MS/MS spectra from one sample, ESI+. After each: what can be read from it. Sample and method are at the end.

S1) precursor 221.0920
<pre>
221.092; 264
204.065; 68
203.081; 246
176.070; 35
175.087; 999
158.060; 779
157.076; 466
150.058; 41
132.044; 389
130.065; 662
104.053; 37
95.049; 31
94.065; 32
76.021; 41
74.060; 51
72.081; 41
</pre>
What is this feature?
Likely formula C11H12N2O3 ([M+H]+, ion C11H13N2O3+). Estimated probability 0.95. It comes off at 1.1 min.
Candidates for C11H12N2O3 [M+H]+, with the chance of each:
Oxindolylalanine, NC(CC1C(=O)Nc2ccccc21)C(=O)O, p=0.58
O=C(O)C1CC2c3ccccc3NOC2N1, p=0.04
2-(3-amino-2-oxo-3,4-dihydro-1H-quinolin-4-yl)acetic acid, NC1C(=O)Nc2ccccc2C1CC(=O)O, p=0.04
O=C(O)C1CC2(O)c3ccccc3NC2N1, p=0.03
something else, p=0.31
Annotated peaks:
m/z 74.060 C3H8NO+ loss of C8H5NO2
m/z 130.065 C9H8N+ loss of C2H5NO3
m/z 132.044 C8H6NO+ loss of C3H7NO2
m/z 157.076 C10H9N2+ loss of CH2O2 + H2O
m/z 158.060 C10H8NO+ loss of CH5NO2
m/z 175.087 C10H11N2O+ loss of CH2O2
m/z 203.081 C11H11N2O2+ loss of H2O
m/z 204.065 C11H10NO3+ loss of NH3
m/z 221.092 C11H13N2O3+ precursor

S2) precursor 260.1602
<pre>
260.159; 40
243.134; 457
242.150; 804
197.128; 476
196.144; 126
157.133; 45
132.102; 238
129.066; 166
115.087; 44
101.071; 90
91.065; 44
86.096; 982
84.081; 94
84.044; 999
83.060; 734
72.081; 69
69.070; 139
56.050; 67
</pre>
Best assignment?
Likely formula C11H21N3O4 ([M+H]+, ion C11H22N3O4+). Class: Carboxylic acids and derivatives. Estimated probability 0.98. It comes off at 1.5 min.
Candidates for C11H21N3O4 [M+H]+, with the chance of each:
Gln-Ile, CCC(C)C(NC(=O)C(N)CCC(N)=O)C(=O)O, p=0.10
Gln-Leu, CC(C)CC(NC(=O)C(N)CCC(N)=O)C(=O)O, p=0.06
something else, p=0.84
Annotated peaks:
m/z 56.050 C3H6N+
m/z 69.070 C5H9+ loss of C6H13N3O4
m/z 72.081 C4H10N+ loss of C7H12N2O4
m/z 83.060 C4H7N2+ loss of C7H15NO4
m/z 84.044 C4H6NO+ loss of C7H16N2O3
m/z 84.081 C5H10N+ loss of C6H12N2O4
m/z 86.096 C5H12N+ loss of C6H10N2O4
m/z 101.071 C4H9N2O+ loss of C7H13NO3
m/z 115.087 C5H11N2O+ loss of C6H11NO3
m/z 129.066 C5H9N2O2+ loss of C6H13NO2
m/z 132.102 C6H14NO2+ loss of C5H8N2O2
m/z 157.133 C8H17N2O+ loss of C3H5NO3
m/z 196.144 C10H18N3O+ loss of CH2O2 + H2O
m/z 197.128 C10H17N2O2+ loss of CH5NO2
m/z 242.150 C11H20N3O3+ loss of H2O
m/z 243.134 C11H19N2O4+ loss of NH3
m/z 260.159 C11H22N3O4+ precursor

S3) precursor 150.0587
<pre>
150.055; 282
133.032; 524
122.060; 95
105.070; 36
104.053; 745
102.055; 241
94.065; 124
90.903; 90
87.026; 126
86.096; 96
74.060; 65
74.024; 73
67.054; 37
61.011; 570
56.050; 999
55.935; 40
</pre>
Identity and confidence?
[M+H]+ of Methionine (C5H11NO2S); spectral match. CSCCC(N)C(=O)O Regioisomers cannot be ruled out by MS2. (Carboxylic acids and derivatives). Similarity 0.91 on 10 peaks. It comes off at 1.1 min.
Annotated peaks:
m/z 56.050 C3H6N+ loss of C2H6O2S
m/z 61.011 C2H5S+ loss of C3H7NO2
m/z 74.024 C2H4NO2+ loss of C3H8S
m/z 74.060 C3H8NO+ loss of C2H4OS
m/z 87.026 C4H7S+ loss of CH5NO2
m/z 102.055 C4H8NO2+ loss of CH4S
m/z 104.053 C4H10NS+ loss of CH2O2
m/z 133.032 C5H9O2S+ loss of NH3

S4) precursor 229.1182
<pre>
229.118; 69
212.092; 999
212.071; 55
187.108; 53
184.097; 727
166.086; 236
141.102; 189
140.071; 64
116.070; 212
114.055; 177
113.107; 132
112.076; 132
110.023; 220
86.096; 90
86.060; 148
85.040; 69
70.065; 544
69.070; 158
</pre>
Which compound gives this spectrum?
Ion formula C10H17N2O4+; adduct and structure open. Class: Carboxylic acids and derivatives. Estimated probability 1.00. It comes off at 1.8 min.
Annotated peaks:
m/z 69.070 C5H9+ loss of C5H8N2O4
m/z 70.065 C4H8N+ loss of C6H9NO4
m/z 85.040 C3H5N2O+ loss of C7H12O3
m/z 86.060 C4H8NO+ loss of C6H9NO3
m/z 86.096 C5H12N+ loss of C5H5NO4
m/z 110.023 C5H4NO2+ loss of C5H13NO2
m/z 112.076 C6H10NO+ loss of C4H7NO3
m/z 113.107 C6H13N2+ loss of C4H4O4
m/z 114.055 C5H8NO2+ loss of C5H9NO2
m/z 116.070 C5H10NO2+ loss of C5H7NO2
m/z 140.071 C7H10NO2+ loss of C3H7NO2
m/z 141.102 C7H13N2O+ loss of C3H4O3
m/z 166.086 C9H12NO2+ loss of CH5NO2
m/z 184.097 C9H14NO3+ loss of CH3NO
m/z 187.108 C8H15N2O3+ loss of C2H2O
m/z 212.092 C10H14NO4+ loss of NH3
m/z 229.118 C10H17N2O4+ precursor

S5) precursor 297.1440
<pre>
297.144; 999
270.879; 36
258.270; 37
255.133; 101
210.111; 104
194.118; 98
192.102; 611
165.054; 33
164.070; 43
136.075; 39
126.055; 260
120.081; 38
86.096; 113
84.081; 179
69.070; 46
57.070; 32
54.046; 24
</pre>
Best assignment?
Likely formula C14H20N2O5 ([M+H]+, ion C14H21N2O5+). Class: Carboxylic acids and derivatives. Estimated probability 0.96. It comes off at 1.4 min.
Candidates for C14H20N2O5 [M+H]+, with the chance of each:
CC(=O)NC(CCCCn1cc(O)c(=O)cc1C)C(=O)O (in silico), p=0.07
CC(=O)NC(CCCCn1ccc(=O)c(O)c1C)C(=O)O (in silico), p=0.05
CC(=O)NC(CCCCNCC(=O)c1ccco1)C(=O)O (in silico), p=0.04
something else, p=0.84
Annotated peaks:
m/z 57.070 C4H9+
m/z 69.070 C5H9+
m/z 84.081 C5H10N+
m/z 86.096 C5H12N+
m/z 120.081 C8H10N+ loss of C6H11NO5
m/z 126.055 C6H8NO2+ loss of C8H13NO3
m/z 136.075 C8H10NO+ loss of C6H11NO4
m/z 164.070 C9H10NO2+ loss of C5H11NO3
m/z 165.054 C9H9O3+ loss of C5H12N2O2
m/z 192.102 C11H14NO2+ loss of C3H7NO3
m/z 194.118 C11H16NO2+ loss of C3H5NO3
m/z 210.111 C11H16NO3+ loss of C3H5NO2
m/z 255.133 C12H19N2O4+ loss of C2H2O
m/z 297.144 C14H21N2O5+ precursor

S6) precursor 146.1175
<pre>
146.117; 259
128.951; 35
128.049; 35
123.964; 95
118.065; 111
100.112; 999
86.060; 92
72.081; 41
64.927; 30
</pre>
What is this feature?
Ion formula C7H16NO2+; adduct and structure open. Class: Carboxylic acids and derivatives. Possibly formed in the source. Estimated probability 1.00. It comes off at 1.2 min.
Annotated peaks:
m/z 72.081 C4H10N+ loss of C3H6O2
m/z 86.060 C4H8NO+ loss of C3H8O
m/z 100.112 C6H14N+ loss of CH2O2
m/z 146.117 C7H16NO2+ precursor

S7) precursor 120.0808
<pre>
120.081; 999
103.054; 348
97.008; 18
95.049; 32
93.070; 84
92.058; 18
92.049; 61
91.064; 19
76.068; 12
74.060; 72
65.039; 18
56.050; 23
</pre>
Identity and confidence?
Ion formula C8H10N+; adduct and structure open. Estimated probability 1.00. It comes off at 1.2 min.
Annotated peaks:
m/z 56.050 C3H6N+ loss of C5H4
m/z 65.039 C5H5+ loss of C3H5N
m/z 92.049 C6H6N+ loss of C2H4
m/z 93.070 C7H9+ loss of HCN
m/z 103.054 C8H7+ loss of NH3
m/z 120.081 C8H10N+ precursor

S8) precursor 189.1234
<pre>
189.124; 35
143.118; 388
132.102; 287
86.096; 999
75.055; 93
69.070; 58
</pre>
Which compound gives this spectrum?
Likely formula C8H16N2O3 ([M+H]+, ion C8H17N2O3+). Class: Carboxylic acids and derivatives. Estimated probability 0.98. It comes off at 1.7 min.
Candidates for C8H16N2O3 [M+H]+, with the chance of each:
Gly-Ile, CCC(C)C(NC(=O)CN)C(=O)O, p=0.16
Gly-Leu, CC(C)CC(NC(=O)CN)C(=O)O, p=0.12
something else, p=0.72
Annotated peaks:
m/z 69.070 C5H9+ loss of C3H8N2O3
m/z 75.055 C2H7N2O+ loss of C6H10O2
m/z 86.096 C5H12N+ loss of C3H5NO3
m/z 132.102 C6H14NO2+ loss of C2H3NO
m/z 143.118 C7H15N2O+ loss of CH2O2
m/z 189.124 C8H17N2O3+ precursor

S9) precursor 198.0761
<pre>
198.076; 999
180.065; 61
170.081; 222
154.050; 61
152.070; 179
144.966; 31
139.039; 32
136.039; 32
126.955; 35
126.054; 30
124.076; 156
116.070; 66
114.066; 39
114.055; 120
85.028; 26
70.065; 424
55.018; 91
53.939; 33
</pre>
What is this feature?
Ion formula C9H12NO4+; adduct and structure open. Estimated probability 1.00. It comes off at 1.1 min.
Annotated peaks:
m/z 55.018 C3H3O+ loss of C6H9NO3
m/z 70.065 C4H8N+ loss of C5H4O4
m/z 85.028 C4H5O2+ loss of C5H7NO2
m/z 114.055 C5H8NO2+ loss of C4H4O2
m/z 116.070 C5H10NO2+ loss of C4H2O2
m/z 124.076 C7H10NO+ loss of C2H2O3
m/z 126.054 C6H8NO2+ loss of C3H4O2
m/z 136.039 C7H6NO2+ loss of C2H6O2
m/z 139.039 C7H7O3+ loss of C2H5NO
m/z 152.070 C8H10NO2+ loss of CH2O2
m/z 154.050 C7H8NO3+ loss of C2H4O
m/z 170.081 C8H12NO3+ loss of CO
m/z 180.065 C9H10NO3+ loss of H2O
m/z 198.076 C9H12NO4+ precursor

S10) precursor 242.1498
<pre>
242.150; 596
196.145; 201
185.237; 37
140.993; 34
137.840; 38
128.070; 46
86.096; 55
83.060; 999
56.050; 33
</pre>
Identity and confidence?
Ion formula C11H20N3O3+; adduct and structure open. Class: Carboxylic acids and derivatives. Estimated probability 0.99. It comes off at 1.7 min.
Annotated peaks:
m/z 83.060 C4H7N2+ loss of C7H13NO3
m/z 86.096 C5H12N+ loss of C6H8N2O3
m/z 128.070 C6H10NO2+ loss of C5H10N2O
m/z 196.145 C10H18N3O+ loss of CH2O2
m/z 242.150 C11H20N3O3+ precursor

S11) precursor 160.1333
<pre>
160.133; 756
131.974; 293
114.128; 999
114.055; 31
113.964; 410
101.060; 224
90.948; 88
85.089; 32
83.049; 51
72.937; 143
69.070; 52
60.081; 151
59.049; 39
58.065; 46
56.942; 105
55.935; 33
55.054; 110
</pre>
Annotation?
Ion formula C8H18NO2+; adduct and structure open. Class: Carboxylic acids and derivatives. Estimated probability 0.98. It comes off at 1.1 min.
Annotated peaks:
m/z 55.054 C4H7+ loss of C4H11NO2
m/z 58.065 C3H8N+ loss of C5H10O2
m/z 60.081 C3H10N+ loss of C5H8O2
m/z 69.070 C5H9+ loss of C3H9NO2
m/z 83.049 C5H7O+ loss of C3H11NO
m/z 101.060 C5H9O2+ loss of C3H9N
m/z 114.128 C7H16N+ loss of CH2O2
m/z 160.133 C8H18NO2+ precursor

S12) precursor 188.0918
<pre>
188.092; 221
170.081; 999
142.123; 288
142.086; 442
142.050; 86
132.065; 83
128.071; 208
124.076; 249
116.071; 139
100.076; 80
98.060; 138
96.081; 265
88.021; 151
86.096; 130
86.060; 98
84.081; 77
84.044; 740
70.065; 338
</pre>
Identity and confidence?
Likely formula C8H13NO4 ([M+H]+, ion C8H14NO4+). Estimated probability 0.81. It comes off at 1.1 min.
Annotated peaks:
m/z 70.065 C4H8N+ loss of C4H6O4
m/z 84.044 C4H6NO+ loss of C4H8O3
m/z 84.081 C5H10N+ loss of C3H4O4
m/z 86.060 C4H8NO+ loss of C4H6O3
m/z 86.096 C5H12N+ loss of C3H2O4
m/z 96.081 C6H10N+ loss of C2H4O4
m/z 98.060 C5H8NO+ loss of C3H6O3
m/z 100.076 C5H10NO+ loss of C3H4O3
m/z 116.071 C5H10NO2+ loss of C3H4O2
m/z 124.076 C7H10NO+ loss of CH2O2 + H2O
m/z 128.071 C6H10NO2+ loss of C2H4O2
m/z 132.065 C5H10NO3+ loss of C3H4O
m/z 142.050 C6H8NO3+ loss of C2H6O
m/z 142.086 C7H12NO2+ loss of CH2O2
m/z 170.081 C8H12NO3+ loss of H2O
m/z 188.092 C8H14NO4+ precursor

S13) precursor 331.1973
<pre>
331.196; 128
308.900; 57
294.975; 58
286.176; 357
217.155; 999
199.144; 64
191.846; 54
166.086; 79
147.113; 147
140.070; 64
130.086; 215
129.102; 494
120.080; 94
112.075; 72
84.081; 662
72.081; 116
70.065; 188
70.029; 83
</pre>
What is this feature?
Likely formula C14H26N4O5 ([M+H]+, ion C14H27N4O5+). Estimated probability 0.90. It comes off at 1.3 min.
Annotated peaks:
m/z 70.029 C3H4NO+
m/z 70.065 C4H8N+
m/z 72.081 C4H10N+
m/z 84.081 C5H10N+
m/z 112.075 C6H10NO+
m/z 120.080 C8H10N+
m/z 129.102 C6H13N2O+
m/z 130.086 C6H12NO2+
m/z 140.070 C7H10NO2+ loss of C7H17N3O3
m/z 147.113 C6H15N2O2+ loss of C8H12N2O3
m/z 166.086 C9H12NO2+ loss of C5H15N3O3
m/z 199.144 C10H19N2O2+ loss of C4H8N2O3
m/z 217.155 C10H21N2O3+ loss of C4H6N2O2
m/z 286.176 C13H24N3O4+ loss of CH3NO
m/z 331.196 C14H27N4O5+ precursor

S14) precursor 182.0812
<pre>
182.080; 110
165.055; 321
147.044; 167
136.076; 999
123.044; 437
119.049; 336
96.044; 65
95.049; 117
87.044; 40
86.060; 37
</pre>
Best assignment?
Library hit: Tyrosine; C9H11NO3; [M+H]+; NC(Cc1ccc(O)cc1)C(=O)O. Belongs to Carboxylic acids and derivatives. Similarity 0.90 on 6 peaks. It comes off at 1.1 min.
Annotated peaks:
m/z 95.049 C6H7O+ loss of C3H5NO2
m/z 119.049 C8H7O+ loss of CH5NO2
m/z 123.044 C7H7O2+ loss of C2H5NO
m/z 136.076 C8H10NO+ loss of CH2O2
m/z 147.044 C9H7O2+ loss of H2O + NH3
m/z 165.055 C9H9O3+ loss of NH3
m/z 182.080 C9H12NO3+ precursor

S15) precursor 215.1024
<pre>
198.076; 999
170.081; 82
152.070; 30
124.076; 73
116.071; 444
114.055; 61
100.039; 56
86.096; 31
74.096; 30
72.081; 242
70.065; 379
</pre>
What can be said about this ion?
Likely formula C9H14N2O4 ([M+H]+, ion C9H15N2O4+). Class: Carboxylic acids and derivatives. Estimated probability 0.99. It comes off at 1.5 min.
Candidates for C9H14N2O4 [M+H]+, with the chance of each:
NC(=O)CCC(=O)N1CCCC1C(=O)O (in silico), p=0.22
something else, p=0.78
Annotated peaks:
m/z 70.065 C4H8N+ loss of C5H7NO4
m/z 72.081 C4H10N+ loss of C5H5NO4
m/z 100.039 C4H6NO2+ loss of C5H9NO2
m/z 114.055 C5H8NO2+ loss of C4H7NO2
m/z 116.071 C5H10NO2+ loss of C4H5NO2
m/z 124.076 C7H10NO+ loss of C2H5NO3
m/z 170.081 C8H12NO3+ loss of CH3NO
m/z 198.076 C9H12NO4+ loss of NH3

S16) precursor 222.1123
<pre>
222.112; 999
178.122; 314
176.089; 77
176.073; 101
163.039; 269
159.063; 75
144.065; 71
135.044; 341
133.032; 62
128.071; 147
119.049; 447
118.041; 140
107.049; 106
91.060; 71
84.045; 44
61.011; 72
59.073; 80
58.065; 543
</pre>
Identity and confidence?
Ion formula C12H16NO3+; adduct and structure open. Estimated probability 1.00. It comes off at 1.1 min.
Annotated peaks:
m/z 58.065 C3H8N+ loss of C9H8O3
m/z 84.045 C4H6NO+ loss of C8H10O2
m/z 107.049 C7H7O+ loss of C5H9NO2
m/z 118.041 C8H6O+•
m/z 119.049 C8H7O+ loss of C4H9NO2
m/z 128.071 C6H10NO2+ loss of C6H6O
m/z 135.044 C8H7O2+ loss of C4H9NO
m/z 144.065 C6H10NO3+ loss of C6H6
m/z 163.039 C9H7O3+ loss of C3H9N
m/z 178.122 C11H16NO+ loss of CO2
m/z 222.112 C12H16NO3+ precursor

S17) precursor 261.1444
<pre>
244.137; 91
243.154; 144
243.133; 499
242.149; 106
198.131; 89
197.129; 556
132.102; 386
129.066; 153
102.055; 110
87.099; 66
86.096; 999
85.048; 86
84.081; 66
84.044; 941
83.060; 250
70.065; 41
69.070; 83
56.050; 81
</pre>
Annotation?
Likely formula C11H20N2O5 ([M+H]+, ion C11H21N2O5+). Class: Carboxylic acids and derivatives. Estimated probability 1.00. It comes off at 1.7 min.
Candidates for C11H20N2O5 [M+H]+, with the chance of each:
glutamylisoleucine, CCC(C)C(NC(=O)C(N)CCC(=O)O)C(=O)O, p=0.43
Glu-Leu, CC(C)CC(NC(=O)C(N)CCC(=O)O)C(=O)O, p=0.03
gamma-Glu-Ile, CCC(C)C(NC(=O)CCC(N)C(=O)O)C(=O)O, p=0.03
something else, p=0.51
Annotated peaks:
m/z 56.050 C3H6N+
m/z 69.070 C5H9+ loss of C6H12N2O5
m/z 70.065 C4H8N+ loss of C7H13NO5
m/z 83.060 C4H7N2+ loss of C7H14O5
m/z 84.044 C4H6NO+ loss of C7H15NO4
m/z 84.081 C5H10N+ loss of C6H11NO5
m/z 86.096 C5H12N+ loss of C6H9NO5
m/z 102.055 C4H8NO2+ loss of C7H13NO3
m/z 129.066 C5H9N2O2+ loss of C6H12O3
m/z 132.102 C6H14NO2+ loss of C5H7NO3
m/z 197.129 C10H17N2O2+ loss of CH2O2 + H2O
m/z 243.133 C11H19N2O4+ loss of H2O

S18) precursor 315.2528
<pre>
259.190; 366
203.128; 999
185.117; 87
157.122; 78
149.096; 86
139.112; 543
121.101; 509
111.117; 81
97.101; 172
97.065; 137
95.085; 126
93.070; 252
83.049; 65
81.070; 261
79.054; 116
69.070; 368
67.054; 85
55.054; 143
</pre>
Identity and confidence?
C18H34O4, seen as [M+H]+. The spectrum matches Dibutyl sebacate, C(CCCCCC(=O)OCCCC)CCC(=O)OCCCC (MSI level 2). Stereochemistry is not determined. Class: Fatty Acyls. It comes off at 1.6 min.
Annotated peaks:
m/z 55.054 C4H7+
m/z 67.054 C5H7+
m/z 69.070 C5H9+
m/z 79.054 C6H7+
m/z 81.070 C6H9+
m/z 83.049 C5H7O+
m/z 93.070 C7H9+
m/z 95.085 C7H11+
m/z 97.065 C6H9O+
m/z 97.101 C7H13+
m/z 111.117 C8H15+
m/z 121.101 C9H13+ loss of C9H22O4
m/z 139.112 C9H15O+ loss of C9H20O3
m/z 149.096 C10H13O+ loss of C8H22O3
m/z 157.122 C9H17O2+ loss of C9H18O2
m/z 185.117 C10H17O3+ loss of C8H18O
m/z 203.128 C10H19O4+ loss of C8H16
m/z 259.190 C14H27O4+ loss of C4H8

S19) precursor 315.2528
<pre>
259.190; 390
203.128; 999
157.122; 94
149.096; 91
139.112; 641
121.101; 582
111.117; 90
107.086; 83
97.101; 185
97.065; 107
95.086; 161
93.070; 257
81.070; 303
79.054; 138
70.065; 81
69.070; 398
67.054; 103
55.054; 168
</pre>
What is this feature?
[M+H]+ of Dibutyl sebacate (C18H34O4); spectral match. CCCCOC(=O)CCCCCCCCC(=O)OCCCC. Class: Lipids and lipid-like molecules > Fatty Acyls. It comes off at 1.1 min.
Annotated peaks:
m/z 55.054 C4H7+
m/z 67.054 C5H7+
m/z 69.070 C5H9+
m/z 79.054 C6H7+
m/z 81.070 C6H9+
m/z 93.070 C7H9+
m/z 95.086 C7H11+
m/z 97.065 C6H9O+
m/z 97.101 C7H13+
m/z 107.086 C8H11+
m/z 111.117 C8H15+
m/z 121.101 C9H13+ loss of C9H22O4
m/z 139.112 C9H15O+ loss of C9H20O3
m/z 149.096 C10H13O+ loss of C8H22O3
m/z 157.122 C9H17O2+ loss of C9H18O2
m/z 203.128 C10H19O4+ loss of C8H16
m/z 259.190 C14H27O4+ loss of C4H8

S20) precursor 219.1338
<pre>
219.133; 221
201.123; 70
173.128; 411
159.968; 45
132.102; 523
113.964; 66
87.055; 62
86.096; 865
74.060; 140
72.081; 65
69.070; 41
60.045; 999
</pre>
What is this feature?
[M+H]+, C9H18N2O4, CC(C)CC(NC(=O)C(N)CO)C(=O)O, Serylleucine [level 2] Alternative with the same formula: Ser-Ile (CCC(C)C(NC(=O)C(N)CO)C(=O)O). (Organic acids and derivatives > Carboxylic acids and derivatives). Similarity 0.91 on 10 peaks. It comes off at 1.6 min.
Annotated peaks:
m/z 60.045 C2H6NO+ loss of C7H13NO3
m/z 69.070 C5H9+ loss of C4H10N2O4
m/z 72.081 C4H10N+ loss of C5H9NO4
m/z 74.060 C3H8NO+ loss of C6H11NO3
m/z 86.096 C5H12N+ loss of C4H7NO4
m/z 87.055 C3H7N2O+ loss of C6H12O3
m/z 132.102 C6H14NO2+ loss of C3H5NO2
m/z 173.128 C8H17N2O2+ loss of CH2O2
m/z 201.123 C9H17N2O3+ loss of H2O
m/z 219.133 C9H19N2O4+ precursor

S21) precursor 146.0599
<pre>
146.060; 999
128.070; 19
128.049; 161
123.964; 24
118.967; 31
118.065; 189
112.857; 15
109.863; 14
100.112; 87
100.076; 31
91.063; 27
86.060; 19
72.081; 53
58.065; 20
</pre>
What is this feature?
Ion formula C9H8NO+; adduct and structure open. Estimated probability 1.00. It comes off at 1.5 min.
Annotated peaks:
m/z 118.065 C8H8N+ loss of CO
m/z 128.049 C9H6N+ loss of H2O
m/z 146.060 C9H8NO+ precursor

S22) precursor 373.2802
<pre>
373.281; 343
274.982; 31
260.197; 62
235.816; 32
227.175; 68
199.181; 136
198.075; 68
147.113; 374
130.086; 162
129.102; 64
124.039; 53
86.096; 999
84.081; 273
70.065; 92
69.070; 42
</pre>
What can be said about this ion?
Neutral formula C18H36N4O4 ([M+H]+); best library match isoleucylisoleucyllysine, SMILES CCC(C)C(N)C(=O)NC(C(=O)NC(CCCCN)C(=O)O)C(C)CC. A positional isomer or stereoisomer could give the same spectrum. (Organic Polymers / Polypeptides). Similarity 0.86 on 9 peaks. It comes off at 1.3 min.
Annotated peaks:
m/z 70.065 C4H8N+
m/z 84.081 C5H10N+
m/z 86.096 C5H12N+
m/z 129.102 C6H13N2O+
m/z 130.086 C6H12NO2+
m/z 147.113 C6H15N2O2+
m/z 199.181 C11H23N2O+ loss of C7H14N2O3
m/z 227.175 C12H23N2O2+ loss of C6H14N2O2
m/z 260.197 C12H26N3O3+ loss of C6H11NO
m/z 373.281 C18H37N4O4+ precursor

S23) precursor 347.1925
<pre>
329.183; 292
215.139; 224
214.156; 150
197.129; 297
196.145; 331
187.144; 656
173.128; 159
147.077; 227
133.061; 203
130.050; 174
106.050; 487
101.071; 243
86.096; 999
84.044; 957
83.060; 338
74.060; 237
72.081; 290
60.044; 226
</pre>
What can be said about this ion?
Likely formula C14H26N4O6 ([M+H]+, ion C14H27N4O6+). Estimated probability 0.94. It comes off at 1.1 min.
Annotated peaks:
m/z 60.044 C2H6NO+
m/z 72.081 C4H10N+
m/z 74.060 C3H8NO+
m/z 83.060 C4H7N2+
m/z 84.044 C4H6NO+
m/z 86.096 C5H12N+
m/z 101.071 C4H9N2O+
m/z 106.050 C3H8NO3+
m/z 130.050 C5H8NO3+
m/z 133.061 C4H9N2O3+
m/z 147.077 C5H11N2O3+
m/z 173.128 C8H17N2O2+ loss of C6H10N2O4
m/z 187.144 C9H19N2O2+ loss of C5H8N2O4
m/z 196.145 C10H18N3O+ loss of C4H9NO5
m/z 197.129 C10H17N2O2+ loss of C4H10N2O4
m/z 215.139 C10H19N2O3+ loss of C4H8N2O3
m/z 329.183 C14H25N4O5+ loss of H2O

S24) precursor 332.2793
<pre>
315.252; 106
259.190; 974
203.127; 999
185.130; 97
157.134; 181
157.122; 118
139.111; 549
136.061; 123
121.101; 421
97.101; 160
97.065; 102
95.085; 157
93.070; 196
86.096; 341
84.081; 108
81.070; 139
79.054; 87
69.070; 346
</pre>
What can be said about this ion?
Ion formula C18H38NO4+; adduct and structure open. Class: Fatty Acyls. Estimated probability 1.00. It comes off at 1.9 min.
Annotated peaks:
m/z 69.070 C5H9+
m/z 79.054 C6H7+
m/z 81.070 C6H9+
m/z 93.070 C7H9+
m/z 95.085 C7H11+
m/z 97.065 C6H9O+
m/z 97.101 C7H13+
m/z 121.101 C9H13+
m/z 139.111 C9H15O+ loss of C9H23NO3
m/z 157.122 C9H17O2+ loss of C9H21NO2
m/z 203.127 C10H19O4+ loss of C8H19N
m/z 259.190 C14H27O4+ loss of C4H11N
m/z 315.252 C18H35O4+ loss of NH3

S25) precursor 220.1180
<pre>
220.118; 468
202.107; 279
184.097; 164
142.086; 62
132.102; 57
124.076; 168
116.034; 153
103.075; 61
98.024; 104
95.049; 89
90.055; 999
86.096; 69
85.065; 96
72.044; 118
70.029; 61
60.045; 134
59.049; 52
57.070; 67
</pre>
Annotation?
Putatively pantothenic acid (C9H17NO5, [M+H]+): CC(C)(CO)C(O)C(=O)NCCC(=O)O. Class: Organic oxygen compounds > Organooxygen compounds. It comes off at 1.7 min.
Annotated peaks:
m/z 57.070 C4H9+ loss of C5H9NO5
m/z 59.049 C3H7O+ loss of C6H11NO4
m/z 70.029 C3H4NO+ loss of C6H14O4
m/z 72.044 C3H6NO+ loss of C6H12O4
m/z 85.065 C5H9O+ loss of C4H9NO4
m/z 86.096 C5H12N+ loss of C4H6O5
m/z 90.055 C3H8NO2+ loss of C6H10O3
m/z 95.049 C6H7O+ loss of C3H11NO4
m/z 98.024 C4H4NO2+ loss of C5H14O3
m/z 103.075 C5H11O2+ loss of C4H7NO3
m/z 116.034 C4H6NO3+ loss of C5H12O2
m/z 124.076 C7H10NO+ loss of C2H8O4
m/z 142.086 C7H12NO2+ loss of C2H6O3
m/z 184.097 C9H14NO3+ loss of 2 H2O
m/z 202.107 C9H16NO4+ loss of H2O
m/z 220.118 C9H18NO5+ precursor

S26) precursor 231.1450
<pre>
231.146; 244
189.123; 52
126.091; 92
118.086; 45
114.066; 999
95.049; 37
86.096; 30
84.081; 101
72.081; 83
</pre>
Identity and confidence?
Likely formula C9H18N4O3 ([M+H]+, ion C9H19N4O3+). Class: Carboxylic acids and derivatives. Estimated probability 0.99. It comes off at 1.5 min.
Candidates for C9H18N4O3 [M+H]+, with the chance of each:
CC(C)C(NC(=O)CN(C)C(=N)N)C(=O)O, p=0.30
CC(NC(=N)N)C(=O)NC(C(=O)O)C(C)C (in silico), p=0.07
something else, p=0.63
Annotated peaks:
m/z 72.081 C4H10N+ loss of C5H9N3O3
m/z 84.081 C5H10N+ loss of C4H9N3O3
m/z 114.066 C4H8N3O+ loss of C5H11NO2
m/z 118.086 C5H12NO2+ loss of C4H7N3O
m/z 126.091 C7H12NO+ loss of C2H7N3O2
m/z 189.123 C8H17N2O3+ loss of CH2N2
m/z 231.146 C9H19N4O3+ precursor

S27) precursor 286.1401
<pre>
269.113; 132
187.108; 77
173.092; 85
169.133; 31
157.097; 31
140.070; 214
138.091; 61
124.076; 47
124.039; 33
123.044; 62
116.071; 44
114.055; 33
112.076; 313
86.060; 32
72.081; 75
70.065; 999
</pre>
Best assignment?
Tentative composition C12H20N3O5+. This ion alone may not settle the call. Estimated probability 0.53. It comes off at 1.2 min.
Annotated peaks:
m/z 70.065 C4H8N+
m/z 72.081 C4H10N+
m/z 112.076 C6H10NO+ loss of C6H10N2O4
m/z 116.071 C5H10NO2+ loss of C7H10N2O3
m/z 123.044 C7H7O2+ loss of C5H13N3O3
m/z 124.076 C7H10NO+ loss of C5H10N2O4
m/z 138.091 C8H12NO+ loss of C4H8N2O4
m/z 140.070 C7H10NO2+ loss of C5H10N2O3
m/z 173.092 C7H13N2O3+ loss of C5H7NO2
m/z 187.108 C8H15N2O3+ loss of C4H5NO2
m/z 269.113 C12H17N2O5+ loss of NH3

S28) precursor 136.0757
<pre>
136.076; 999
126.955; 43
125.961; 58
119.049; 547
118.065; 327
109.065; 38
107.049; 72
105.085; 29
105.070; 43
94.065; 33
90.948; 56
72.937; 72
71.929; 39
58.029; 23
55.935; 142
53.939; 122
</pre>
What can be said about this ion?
Ion formula C8H10NO+; adduct and structure open. Possibly formed in the source. Estimated probability 1.00. It comes off at 1.2 min.
Annotated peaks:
m/z 58.029 C2H4NO+ loss of C6H6
m/z 94.065 C6H8N+ loss of C2H2O
m/z 107.049 C7H7O+ loss of CH3N
m/z 109.065 C7H9O+ loss of HCN
m/z 118.065 C8H8N+ loss of H2O
m/z 119.049 C8H7O+ loss of NH3
m/z 136.076 C8H10NO+ precursor

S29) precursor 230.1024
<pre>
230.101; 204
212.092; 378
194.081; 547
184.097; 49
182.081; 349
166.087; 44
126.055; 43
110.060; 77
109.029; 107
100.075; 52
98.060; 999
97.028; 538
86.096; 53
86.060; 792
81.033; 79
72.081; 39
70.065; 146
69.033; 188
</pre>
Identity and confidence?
Ion formula C10H16NO5+; adduct and structure open. Estimated probability 1.00. It comes off at 1.1 min.
Candidates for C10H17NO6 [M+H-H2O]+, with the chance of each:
1-[(2,3,4,5-tetrahydroxyoxan-2-yl)methyl]pyrrolidin-2-one, O=C1CCCN1CC1(O)OCC(O)C(O)C1O, p=0.21
O=C1CCCN1CC1(O)OC(CO)C(O)C1O (in silico), p=0.08
something else, p=0.71
Annotated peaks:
m/z 69.033 C4H5O+ loss of C6H11NO4
m/z 70.065 C4H8N+ loss of C6H8O5
m/z 81.033 C5H5O+ loss of C5H11NO4
m/z 86.060 C4H8NO+ loss of C6H8O4
m/z 86.096 C5H12N+ loss of C5H4O5
m/z 97.028 C5H5O2+ loss of C5H11NO3
m/z 98.060 C5H8NO+ loss of C5H8O4
m/z 100.075 C5H10NO+ loss of C5H6O4
m/z 109.029 C6H5O2+ loss of C4H11NO3
m/z 110.060 C6H8NO+ loss of C4H8O4
m/z 126.055 C6H8NO2+ loss of C4H8O3
m/z 166.087 C9H12NO2+ loss of CH2O2 + H2O
m/z 182.081 C9H12NO3+ loss of CH4O2
m/z 184.097 C9H14NO3+ loss of CH2O2
m/z 194.081 C10H12NO3+ loss of 2 H2O
m/z 212.092 C10H14NO4+ loss of H2O
m/z 230.101 C10H16NO5+ precursor

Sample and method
Organism: Mus musculus
MS platform: Q Exactive
Study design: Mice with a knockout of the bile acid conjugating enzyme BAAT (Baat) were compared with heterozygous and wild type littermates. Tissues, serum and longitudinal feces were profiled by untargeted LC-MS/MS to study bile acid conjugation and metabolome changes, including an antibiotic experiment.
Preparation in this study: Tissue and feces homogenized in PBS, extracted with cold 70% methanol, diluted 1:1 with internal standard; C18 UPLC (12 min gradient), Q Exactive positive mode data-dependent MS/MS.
Genotype: Baat knockout
Material: feces
Extract: 70% methanol
Title: BAAT knockout mouse metabolome
